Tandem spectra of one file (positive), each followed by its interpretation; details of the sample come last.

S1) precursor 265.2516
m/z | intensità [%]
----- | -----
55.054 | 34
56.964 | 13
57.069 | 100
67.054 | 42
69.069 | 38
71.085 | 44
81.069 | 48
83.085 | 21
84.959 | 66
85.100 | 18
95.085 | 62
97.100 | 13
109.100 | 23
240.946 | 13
Composition C18H33O+; not identified further. (p = 1.00). Eluted at 1110 s.

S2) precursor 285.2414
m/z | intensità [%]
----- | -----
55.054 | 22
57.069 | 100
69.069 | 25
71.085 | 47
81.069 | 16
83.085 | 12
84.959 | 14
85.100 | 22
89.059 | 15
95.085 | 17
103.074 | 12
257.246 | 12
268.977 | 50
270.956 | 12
Composition C17H33O3+; not identified further. (p = 0.99). Eluted at 1110 s.

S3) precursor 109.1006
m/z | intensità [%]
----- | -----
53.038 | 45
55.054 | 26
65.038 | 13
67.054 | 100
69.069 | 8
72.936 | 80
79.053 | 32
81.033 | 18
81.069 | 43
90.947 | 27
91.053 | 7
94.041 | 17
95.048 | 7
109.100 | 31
Composition C8H13+; not identified further. May be an in-source fragment. (p = 0.99). Eluted at 1110 s.

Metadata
Sample origin: Homo sapiens
Acquired on: Orbitrap Fusion Lumos
Material: plasma (NIST RM 8231 suite)
Extract: cold ethanol protein precipitation
Method: C18 HSS T3, positive mode
Group: suite 2 material B
Data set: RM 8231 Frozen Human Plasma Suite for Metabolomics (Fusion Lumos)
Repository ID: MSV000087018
